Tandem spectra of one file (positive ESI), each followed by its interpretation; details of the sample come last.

{"spectrum": 1, "precursor": 386.2910, "z": "1+", "peaks": [[386.2912,100,"C21H40NO5+ precursor"],[328.2146,1],[327.2207,3],[184.1784,1],[183.1757,11],[183.1136,1],[166.1650,1],[165.1665,5],[145.0498,1,"C6H9O4+"],[144.1025,3,"C7H14NO2+"],[129.0798,1],[123.1185,1],[110.1026,1],[109.1014,10,"C8H13+"],[105.0689,4,"C8H9+"],[97.1016,2,"C7H13+"],[96.0883,2],[95.0851,12,"C7H11+"],[93.0694,1,"C7H9+"],[85.0276,5,"C4H5O2+"],[83.0852,6,"C6H11+"],[81.0693,6,"C6H9+"]]}
-> Lipid: CAR 14:1;O (C21H39NO5, [M+H]+). Elutes at 4.0 min.

{"spectrum": 2, "precursor": 182.1182, "z": "1+", "peaks": [[182.1178,100,"C10H16NO2+ precursor"],[141.9575,2],[139.9615,1],[139.1056,1],[137.1161,2],[136.1124,29,"C9H14N+ (loss of CH2O2)"],[121.0858,2],[95.0871,2],[93.0694,1,"C7H9+ (loss of C3H7NO2)"],[83.0512,2],[82.0654,4,"C5H8N+ (loss of C5H8O2)"],[80.0510,2]]}
-> Composition C10H16NO2+; not identified further. Estimated probability 1.00. Elutes at 3.6 min.

{"spectrum": 3, "precursor": 200.0746, "z": "1+", "peaks": [[200.0735,14,"C9H14NO2S+ precursor"],[183.1466,7],[173.0318,10],[165.0759,8],[156.0689,45],[156.0177,11],[155.0170,100,"C7H7O2S+ (loss of C2H7N)"],[145.0323,7,"C6H9O2S+ (loss of C3H5N)"],[131.0038,8],[130.0470,8],[126.0971,8],[123.0803,7,"C8H11O+ (loss of CH3NOS)"],[122.0603,6,"C7H8NO+ (loss of C2H6OS)"],[121.0643,7],[119.0596,30],[109.0642,17,"C7H9O+ (loss of C2H5NOS)"],[108.0466,8],[107.0489,8,"C7H7O+ (loss of C2H7NOS)"],[101.0592,7,"C5H9O2+ (loss of C4H5NS)"],[100.9911,9],[91.0536,84,"C7H7+ (loss of C2H7NO2S)"],[86.0592,6,"C4H8NO+ (loss of C5H6OS)"]]}
-> Composition C9H14NO2S+; not identified further. Estimated probability 0.99. Elutes at 3.4 min.

{"spectrum": 4, "precursor": 194.1178, "z": "1+", "peaks": [[194.1185,100,"C11H16NO2+ precursor"],[184.0806,6],[166.1147,3],[166.0597,4],[159.0868,3],[149.1309,5],[149.1165,4],[148.1105,12],[138.0550,60,"C7H8NO2+ (loss of C4H8)"],[135.0807,6,"C9H11O+ (loss of C2H5NO)"],[135.0444,4,"C8H7O2+ (loss of C3H9N)"],[133.0998,8],[120.0462,3],[110.0641,7],[94.0650,14,"C6H8N+ (loss of C5H8O2)"],[93.0708,7,"C7H9+ (loss of C4H7NO2)"],[92.0492,4,"C6H6N+ (loss of C5H10O2)"],[85.0303,3],[82.0612,4],[81.0704,6,"C6H9+ (loss of C5H7NO2)"],[81.0325,3],[80.0499,5,"C5H6N+ (loss of C6H10O2)"]]}
-> Likely formula C11H15NO2 ([M+H]+, ion C11H16NO2+). Estimated probability 0.93. Elutes at 3.7 min.
Chance of each structure for C11H15NO2 [M+H]+: Butyl 4-aminobenzoate, CCCCOC(=O)c1ccc(N)cc1, p=0.09; 4-(Butylamino)benzoic acid, CCCCNc1ccc(C(=O)O)cc1, p=0.04; Isobutamben, CC(C)COC(=O)c1ccc(N)cc1, p=0.03; not listed, p=0.84

{"spectrum": 5, "precursor": 421.3318, "z": "1+", "peaks": [[403.3185,17],[386.3138,23],[385.3114,100,"C26H41O2+ (loss of 2 H2O)"],[367.3002,21,"C26H39O+ (loss of 3 H2O)"],[349.2897,15,"C26H37+ (loss of H8O4)"],[253.1948,11],[239.1825,9],[227.1829,10],[199.1466,11],[187.1514,8],[173.1330,9,"C13H17+"],[161.1340,11],[147.1152,10],[145.1005,16,"C11H13+"],[135.1174,10,"C10H15+"],[133.1014,11,"C10H13+"],[129.0911,11,"C7H13O2+"],[129.0697,11,"C10H9+"],[128.0591,9],[123.1191,10],[119.0853,19,"C9H11+"],[81.0684,8]]}
-> Composition C26H45O4+; not identified further. Estimated probability 1.00. Elutes at 3.8 min.

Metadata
Organism or sample type: Homo sapiens
Acquired on: maXis
Cesarean delivery: No
Clinical group: rotavirus vaccine non-responder
Material: stool
Extract: 90% ethanol
Treatment: antibiotic use: <1 month
Study: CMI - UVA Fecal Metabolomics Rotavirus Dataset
